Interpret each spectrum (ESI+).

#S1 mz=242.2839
(56.9651,40)
(57.0695,83) C4H9+
(69.0702,26) C5H9+
(71.0855,487) C5H11+
(72.0891,48)
(84.9596,131)
(113.9871,36)
(120.0819,32)
(121.0650,25)
(130.1589,166) C8H20N+
(131.0013,90)
(131.9960,30)
(133.0349,37)
(149.0126,65)
(190.0313,56)
(222.0413,112)
(223.0452,28)
(242.2847,999) C16H36N+ precursor
Interpretation: Ion formula C16H36N+; adduct and structure open. Likely class: Organonitrogen compounds. Estimated probability 1.00. Retention 17.8 min.

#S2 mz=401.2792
(72.0807,33)
(130.0655,116) C9H8N+
(130.0863,79) C6H12NO2+
(132.0803,33)
(144.0812,30)
(146.0603,52) C9H8NO+
(182.1910,28)
(186.1280,165) C13H16N+
(187.1322,23)
(188.0709,999) C11H10NO2+
(189.0744,110)
(196.1120,112) C14H14N+
(211.0861,24)
(213.1390,52) C14H17N2+
(242.1180,492) C15H16NO2+
(243.1210,77)
(259.1446,378) C15H19N2O2+
(260.1480,71)
Interpretation: C24H37N2O3+; most likely C24H36N2O3 as [M+H]+. No structure assigned. Estimated probability 0.97. Retention 17.8 min.

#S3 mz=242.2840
(56.9649,34)
(57.0701,70) C4H9+
(71.0855,581) C5H11+
(72.0887,86)
(84.9603,71)
(93.0690,31)
(95.0848,38)
(120.0813,50)
(130.0643,31)
(130.1590,187) C8H20N+
(131.0029,104)
(149.0130,27)
(166.9836,25)
(167.9932,26)
(190.0324,38)
(222.0410,102)
(225.0602,28)
(242.2842,999) C16H36N+ precursor
Interpretation: Ion formula C16H36N+; adduct and structure open. Likely class: Organonitrogen compounds. Estimated probability 1.00. Retention 17.8 min.

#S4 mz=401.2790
(72.0807,28)
(130.0654,107) C9H8N+
(130.0864,76) C6H12NO2+
(132.0808,48) C9H10N+
(144.0814,34)
(146.0598,70) C9H8NO+
(182.1917,33)
(186.1280,130) C13H16N+
(187.1316,27)
(188.0709,999) C11H10NO2+
(189.0745,122)
(196.1127,83) C14H14N+
(211.0865,33)
(213.1388,50) C14H17N2+
(242.1178,507) C15H16NO2+
(243.1216,87)
(259.1445,363) C15H19N2O2+
(260.1480,75)
Interpretation: C24H37N2O3+; most likely C24H36N2O3 as [M+H]+. No structure assigned. Estimated probability 0.97. Retention 17.8 min.

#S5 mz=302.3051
(70.0654,21) C4H8N+
(71.0854,31) C5H11+
(77.0050,15)
(88.0760,50) C4H10NO+
(95.0852,19) C7H11+
(106.0863,60) C4H12NO2+
(131.0014,24)
(144.0833,16)
(151.0082,19)
(188.9182,11)
(227.8851,11)
(258.2801,27) C16H36NO+ (C2H4O lost)
(259.2831,14)
(263.0009,11)
(263.9080,16)
(284.2961,128) C18H38NO+ (H2O lost)
(285.2955,24)
(302.3060,999) C18H40NO2+ precursor
Interpretation: Ion formula C18H40NO2+; adduct and structure open. Estimated probability 1.00. Retention 18.0 min.
Chance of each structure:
- 0.30 stearic acid, CCCCCCCCCCCCCCCCCC(=O)O as [M+NH4]+
- 0.25 2,2'-(Tetradecylimino)diethanol, CCCCCCCCCCCCCCN(CCO)CCO as [M+H]+
- 0.45 something else

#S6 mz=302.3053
(70.0657,14) C4H8N+
(71.0857,14) C5H11+
(77.0055,18)
(81.0693,10) C6H9+
(88.0754,69) C4H10NO+
(102.0913,16) C5H12NO+
(106.0865,59) C4H12NO2+
(107.0867,10) C8H11+
(130.0646,12)
(131.0020,9)
(149.0128,11)
(151.0075,25)
(256.0987,12)
(258.2802,20) C16H36NO+ (C2H4O lost)
(260.1200,11)
(284.2957,126) C18H38NO+ (H2O lost)
(285.2995,36)
(302.3060,999) C18H40NO2+ precursor
Interpretation: Ion formula C18H40NO2+; adduct and structure open. Estimated probability 1.00. Retention 18.0 min.
Chance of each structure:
- 0.30 stearic acid, CCCCCCCCCCCCCCCCCC(=O)O as [M+NH4]+
- 0.26 2,2'-(Tetradecylimino)diethanol, CCCCCCCCCCCCCCN(CCO)CCO as [M+H]+
- 0.44 something else

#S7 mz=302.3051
(71.0854,31) C5H11+
(88.0760,32) C4H10NO+
(95.0851,16) C7H11+
(102.0915,18) C5H12NO+
(106.0870,57) C4H12NO2+
(131.0007,31)
(148.0759,13)
(151.0081,18)
(188.0344,14)
(200.0942,13)
(219.0912,20)
(244.9952,14)
(258.2802,15) C16H36NO+ (C2H4O lost)
(263.9071,13)
(273.1022,16)
(284.2952,143) C18H38NO+ (H2O lost)
(300.2684,14)
(302.3061,999) C18H40NO2+ precursor
Interpretation: Ion formula C18H40NO2+; adduct and structure open. Estimated probability 0.99. Retention 18.0 min.
Chance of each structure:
- 0.21 2,2'-(Tetradecylimino)diethanol, CCCCCCCCCCCCCCN(CCO)CCO as [M+H]+
- 0.07 stearic acid, CCCCCCCCCCCCCCCCCC(=O)O as [M+NH4]+
- 0.72 something else

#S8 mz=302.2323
(69.0696,173) C5H9+
(74.0599,26)
(83.0856,62) C6H11+
(86.0964,999) C5H12N+
(87.0996,52)
(88.0757,49) C4H10NO+
(93.0696,48) C7H9+
(97.0650,32)
(107.0857,24)
(111.1165,36)
(132.1021,267) C6H14NO2+
(135.1173,58) C10H15+
(153.1275,24)
(200.0938,44)
(201.0800,28)
(256.2647,93)
(257.2668,23)
(273.1023,31)
Interpretation: C16H32NO4+; most likely C16H31NO4 as [M+H]+. No structure assigned. Estimated probability 0.95. Retention 18.2 min.

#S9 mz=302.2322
(69.0699,143) C5H9+
(81.0696,20)
(83.0856,39)
(86.0965,999) C5H12N+
(87.1002,41)
(88.0758,25)
(93.0701,32)
(95.0860,20)
(97.0647,40)
(107.0855,39)
(111.1171,25)
(130.0868,16)
(132.1022,304) C6H14NO2+
(133.1060,25)
(135.1172,57) C10H15+
(200.0942,16)
(238.2165,20)
(256.2652,34)
Interpretation: C16H32NO4+; most likely C16H31NO4 as [M+H]+. No structure assigned. Likely class: Carboxylic acids and derivatives. Estimated probability 0.98. Retention 18.2 min.

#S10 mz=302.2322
(69.0699,132) C5H9+
(74.0237,17)
(79.0542,13)
(81.0699,14)
(83.0856,39)
(86.0965,999) C5H12N+
(87.0997,55)
(93.0700,35)
(95.0854,23)
(97.0647,34)
(107.0859,32)
(111.1171,18)
(130.0863,20)
(132.1023,345) C6H14NO2+
(133.1060,22)
(135.1172,67) C10H15+
(153.1278,17)
(238.2164,21)
Interpretation: C16H32NO4+; most likely C16H31NO4 as [M+H]+. No structure assigned. Estimated probability 0.99. Retention 18.2 min.

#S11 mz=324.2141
(69.0704,71) C5H9+
(71.0852,101) C5H11+
(83.0859,76) C6H11+
(86.0967,106) C5H12N+
(206.0692,72)
(211.1309,830) C10H20NaO3+
(212.1348,88)
(226.2164,104) C14H28NO+ (C2H3NaO3 lost)
(230.0701,168)
(248.0801,70)
(254.2488,92)
(267.1158,72)
(279.1869,97)
(308.1285,76)
(316.1803,172)
(317.1828,61)
(319.1564,74)
(324.2148,999) C16H31NNaO4+ precursor
Interpretation: C16H31NNaO4+; most likely C16H31NO4 as [M+Na]+. No structure assigned. Estimated probability 0.94. Retention 18.2 min.

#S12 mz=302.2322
(69.0699,135) C5H9+
(74.0237,14)
(79.0542,15)
(81.0698,15)
(83.0856,41) C6H11+
(86.0965,999) C5H12N+
(87.1000,64)
(93.0702,29)
(95.0854,20)
(97.0649,47) C6H9O+
(107.0855,45) C8H11+
(111.1173,16)
(130.0867,21)
(132.1023,369) C6H14NO2+
(133.1056,26)
(135.1172,69) C10H15+
(153.1275,20)
(238.2172,19)
Interpretation: C16H32NO4+; most likely C16H31NO4 as [M+H]+. No structure assigned. Likely class: Carboxylic acids and derivatives. Estimated probability 0.98. Retention 18.2 min.

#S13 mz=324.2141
(69.0700,72) C5H9+
(86.0966,104) C5H12N+
(188.0604,53)
(206.0707,83)
(211.1309,770) C10H20NaO3+
(212.0597,55)
(212.1341,110)
(212.2375,84) C14H30N+
(224.0807,82)
(226.2165,57) C14H28NO+ (C2H3NaO3 lost)
(230.0697,139)
(248.0818,55)
(254.2481,192)
(279.1851,53)
(298.1695,56)
(316.1806,172)
(317.1842,72)
(324.2148,999) C16H31NNaO4+ precursor
Interpretation: C16H31NNaO4+; most likely C16H31NO4 as [M+Na]+. No structure assigned. Likely class: Carboxylic acids and derivatives. Estimated probability 0.98. Retention 18.2 min.

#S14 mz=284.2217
(69.0701,268) C5H9+
(81.0702,77) C6H9+
(86.0964,999) C5H12N+
(87.0996,51)
(93.0695,87) C7H9+
(95.0865,48) C7H11+
(97.0659,76) C6H9O+
(97.1017,44) C7H13+
(107.0854,70) C8H11+
(131.0015,40)
(132.1024,240) C6H14NO2+
(135.1164,44) C10H15+
(169.0168,46)
(206.0729,46)
(223.1005,43)
(238.2172,58) C15H28NO+ (CH2O2 lost)
(241.1129,43)
(268.2996,68)
Interpretation: Ion formula C16H30NO3+; adduct and structure open. Likely class: Carboxylic acids and derivatives. Estimated probability 1.00. Retention 18.3 min.

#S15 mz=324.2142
(69.0697,137) C5H9+
(71.0853,55) C5H11+
(85.1019,46) C6H13+
(86.0964,116) C5H12N+
(132.1012,54) C6H14NO2+
(188.0607,47)
(206.0711,69)
(211.1308,715) C10H20NaO3+
(212.0600,46)
(212.1337,64)
(212.2371,105) C14H30N+
(226.2175,56) C14H28NO+ (C2H3NaO3 lost)
(230.0703,138)
(241.1123,121)
(254.2483,281)
(316.1801,226)
(319.1553,46)
(324.2153,999) C16H31NNaO4+ precursor
Interpretation: C16H31NNaO4+; most likely C16H31NO4 as [M+Na]+. No structure assigned. Likely class: Carboxylic acids and derivatives. Estimated probability 0.97. Retention 18.3 min.

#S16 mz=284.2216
(69.0697,293) C5H9+
(71.0858,57) C5H11+
(81.0701,50) C6H9+
(83.0857,108) C6H11+
(85.1016,57) C6H13+
(86.0966,999) C5H12N+
(93.0710,56) C7H9+
(95.0859,53) C7H11+
(97.0651,65) C6H9O+
(107.0858,107) C8H11+
(130.0645,54) C9H8N+
(131.0009,126)
(132.1023,305) C6H14NO2+
(135.1168,74) C10H15+
(151.0083,80)
(211.1144,58)
(223.0984,59)
(241.1098,90)
Interpretation: Ion formula C16H30NO3+; adduct and structure open. Estimated probability 0.99. Retention 18.3 min.

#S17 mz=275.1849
(69.0699,351) C5H9+
(73.0285,36)
(79.0544,46) C6H7+
(81.0700,74) C6H9+
(83.0492,33)
(83.0857,106) C6H11+
(87.0442,999) C4H7O2+
(88.0476,44)
(93.0700,105) C7H9+
(95.0857,93) C7H11+
(97.0649,150) C6H9O+
(105.0550,41) C4H9O3+
(107.0856,133) C8H11+
(109.1012,57) C8H13+
(111.0802,43) C7H11O+
(111.1167,78) C8H15+
(135.1171,281) C10H15+
(153.1277,172) C10H17O+
Interpretation: C14H27O5+; most likely C14H26O5 as [M+H]+. No structure assigned. Estimated probability 0.98. Retention 18.4 min.

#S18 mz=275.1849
(69.0699,303) C5H9+
(73.0284,41) C3H5O2+
(79.0544,48) C6H7+
(81.0701,72) C6H9+
(83.0856,107) C6H11+
(87.0441,999) C4H7O2+
(88.0475,47)
(93.0701,98) C7H9+
(95.0857,80) C7H11+
(97.0647,149) C6H9O+
(105.0545,56) C4H9O3+
(107.0858,116) C8H11+
(109.1013,60) C8H13+
(111.0807,46) C7H11O+
(111.1172,68) C8H15+
(135.1171,257) C10H15+
(136.1209,30)
(153.1278,160) C10H17O+
Interpretation: C14H27O5+; most likely C14H26O5 as [M+H]+. No structure assigned. Estimated probability 0.98. Retention 18.4 min.

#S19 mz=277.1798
(69.0695,154) C5H9+
(84.9601,86)
(87.0442,216) C4H7O2+
(93.0703,58) C7H9+
(97.0640,49) C6H9O+
(99.9873,458)
(107.0848,59) C8H11+
(109.1003,48)
(133.0653,161) C9H9O+
(135.0418,289)
(152.9473,93)
(179.1077,59) C11H15O2+ (C6H10O lost)
(213.9237,100)
(219.1377,78) C14H19O2+ (C3H6O lost)
(221.1155,105)
(235.1700,999) C15H23O2+ (C2H2O lost)
(236.1731,214)
(277.1799,176) C17H25O3+ precursor
Interpretation: Ion formula C17H25O3+; adduct and structure open. Estimated probability 0.92. Retention 18.6 min.
Chance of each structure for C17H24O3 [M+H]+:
- 0.20 Onchidal, C=C1CCCC(C)(C)C1CC=C(C=O)C=COC(C)=O
- 0.80 something else

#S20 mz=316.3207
(57.0690,12)
(70.0653,36)
(71.0859,58) C5H11+
(85.1011,72) C6H13+
(88.0757,170)
(95.0858,23) C7H11+
(97.1018,15) C7H13+
(106.0865,360)
(130.0664,20)
(197.0854,11)
(211.0880,18)
(211.1017,12)
(226.2173,14)
(271.1240,11)
(277.1807,11)
(295.0870,21)
(298.3090,17)
(316.3216,999) C19H42NO2+ precursor
Interpretation: Ion formula C19H42NO2+; adduct and structure open. Estimated probability 1.00. Retention 18.6 min.

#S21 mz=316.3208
(57.0700,13) C4H9+
(69.0698,8)
(70.0650,28)
(71.0855,49) C5H11+
(83.0853,9)
(85.1018,25) C6H13+
(88.0761,115)
(95.0846,11)
(106.0863,246)
(107.0890,30)
(131.0017,12)
(211.1001,10)
(270.2803,9)
(286.1329,28)
(287.1366,12)
(298.3099,35) C19H40NO+ (H2O lost)
(314.3412,24)
(316.3214,999) C19H42NO2+ precursor
Interpretation: Ion formula C19H42NO2+; adduct and structure open. Estimated probability 1.00. Retention 18.8 min.

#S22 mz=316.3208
(69.0699,8)
(70.0653,40)
(71.0856,44) C5H11+
(83.0855,5)
(85.1013,29) C6H13+
(88.0757,145)
(89.0792,9)
(106.0863,287)
(107.0889,15)
(217.0405,5)
(286.1346,26)
(287.1380,9)
(298.3101,38) C19H40NO+ (H2O lost)
(299.3142,7)
(314.3411,6)
(316.3217,999) C19H42NO2+ precursor
Interpretation: Ion formula C19H42NO2+; adduct and structure open. Estimated probability 1.00. Retention 18.9 min.

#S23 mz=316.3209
(57.0696,10)
(70.0650,34)
(71.0856,38) C5H11+
(85.1012,34) C6H13+
(88.0758,128)
(89.0794,7)
(106.0865,282)
(107.0897,11)
(270.2809,6)
(286.1349,11)
(298.3106,32) C19H40NO+ (H2O lost)
(299.3135,6)
(314.3414,10)
(316.3215,999) C19H42NO2+ precursor
Interpretation: Ion formula C19H42NO2+; adduct and structure open. Estimated probability 1.00. Retention 18.9 min.

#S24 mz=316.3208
(70.0653,34)
(71.0855,39) C5H11+
(84.9600,5)
(85.1020,25) C6H13+
(88.0758,131)
(106.0866,318)
(107.0894,13)
(286.1359,16)
(298.3104,37) C19H40NO+ (H2O lost)
(314.3421,7)
(316.3217,999) C19H42NO2+ precursor
Interpretation: Ion formula C19H42NO2+; adduct and structure open. Estimated probability 1.00. Retention 18.9 min.

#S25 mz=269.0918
(91.0540,26)
(95.0860,12)
(97.9913,11)
(131.0019,14)
(177.0076,16)
(181.0761,190) C12H9N2+ (C3H4O3 lost)
(182.0800,24)
(185.0720,28)
(195.0552,14)
(209.0715,463) C13H9N2O+ (C2H4O2 lost)
(210.0748,56)
(213.0667,35)
(227.0819,999) C13H11N2O2+ (C2H2O lost)
(228.0855,139)
(237.0665,121) C14H9N2O2+ (CH4O lost)
(255.0771,123) C14H11N2O3+ (CH2 lost)
(256.0786,19)
(269.0919,16) C15H13N2O3+ precursor
Interpretation: C15H13N2O3+; most likely C15H12N2O3 as [M+H]+. No structure assigned. Likely class: Harmala alkaloids. Estimated probability 0.99. Retention 19.0 min.
Chance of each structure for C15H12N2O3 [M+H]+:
- 0.14 COC(=O)c1cc2c([nH]c3ccccc32)c(C(C)=O)n1
- 0.09 COC(=O)c1cc2c([nH]c3ccccc32)c(C=CO)n1 (in silico)
- 0.06 COC(=O)c1nc(C=O)c2[nH]c3ccccc3c2c1C
- 0.71 something else

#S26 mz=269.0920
(91.0551,13)
(181.0761,150) C12H9N2+ (C3H4O3 lost)
(182.0792,21)
(185.0706,26)
(209.0713,371) C13H9N2O+ (C2H4O2 lost)
(210.0746,57)
(213.0658,22)
(227.0817,999) C13H11N2O2+ (C2H2O lost)
(228.0851,135)
(237.0660,103) C14H9N2O2+ (CH4O lost)
(238.0690,16)
(255.0767,99) C14H11N2O3+ (CH2 lost)
(256.0793,17)
(269.0930,13) C15H13N2O3+ precursor
Interpretation: Ion formula C15H13N2O3+; adduct and structure open. Likely class: Harmala alkaloids. Estimated probability 1.00. Retention 19.0 min.

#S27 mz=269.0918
(149.0127,11)
(181.0764,155) C12H9N2+ (C3H4O3 lost)
(182.0791,24)
(185.0722,18)
(209.0710,391) C13H9N2O+ (C2H4O2 lost)
(210.0747,58)
(213.0662,21)
(227.0818,999) C13H11N2O2+ (C2H2O lost)
(228.0849,126)
(229.0894,13)
(237.0662,107) C14H9N2O2+ (CH4O lost)
(238.0709,22)
(255.0767,138) C14H11N2O3+ (CH2 lost)
(256.0808,19)
Interpretation: C15H13N2O3+; most likely C15H12N2O3 as [M+H]+. No structure assigned. Estimated probability 1.00. Retention 19.0 min.
Chance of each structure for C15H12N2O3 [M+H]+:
- 0.14 COC(=O)c1cc2c([nH]c3ccccc32)c(C(C)=O)n1
- 0.09 COC(=O)c1cc2c([nH]c3ccccc32)c(C=CO)n1 (in silico)
- 0.06 COC(=O)c1nc(C=O)c2[nH]c3ccccc3c2c1C
- 0.71 something else

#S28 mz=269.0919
(181.0764,137) C12H9N2+ (C3H4O3 lost)
(182.0803,23)
(185.0708,16)
(209.0710,375) C13H9N2O+ (C2H4O2 lost)
(209.1083,22)
(210.0739,67)
(213.0656,19)
(227.0820,999) C13H11N2O2+ (C2H2O lost)
(228.0851,114)
(229.0872,16)
(237.0662,115) C14H9N2O2+ (CH4O lost)
(238.0691,15)
(251.1178,17)
(255.0768,128) C14H11N2O3+ (CH2 lost)
(256.0812,14)
Interpretation: C15H13N2O3+; most likely C15H12N2O3 as [M+H]+. No structure assigned. Likely class: Harmala alkaloids. Estimated probability 0.99. Retention 19.1 min.
Chance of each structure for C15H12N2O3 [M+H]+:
- 0.14 COC(=O)c1cc2c([nH]c3ccccc32)c(C(C)=O)n1
- 0.09 COC(=O)c1cc2c([nH]c3ccccc32)c(C=CO)n1 (in silico)
- 0.06 COC(=O)c1nc(C=O)c2[nH]c3ccccc3c2c1C
- 0.71 something else

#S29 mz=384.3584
(86.0602,115) C4H8NO+
(281.2953,15)
(282.2796,999) C18H36NO+
(283.2829,194)
(284.2865,16)
(313.2057,15)
(366.3492,24)
(367.3317,28)
(368.3338,12)
(384.3584,33) C22H46N3O2+ precursor
Interpretation: C22H46N3O2+; most likely C22H45N3O2 as [M+H]+. No structure assigned. Estimated probability 0.98. Retention 19.3 min.
Chance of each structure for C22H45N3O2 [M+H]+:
- 0.23 CCCCCCCCCCCCCCCC(=O)NCCNCCNC(C)=O (in silico)
- 0.77 something else

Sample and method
Sample origin: Pseudomonas fluorescens
Mass spectrometer: maXis
Preparation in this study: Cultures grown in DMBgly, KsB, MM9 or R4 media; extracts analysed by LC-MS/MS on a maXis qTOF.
Medium: DMBgly
Strain: Pf0-1 LK194 Gac+
Title: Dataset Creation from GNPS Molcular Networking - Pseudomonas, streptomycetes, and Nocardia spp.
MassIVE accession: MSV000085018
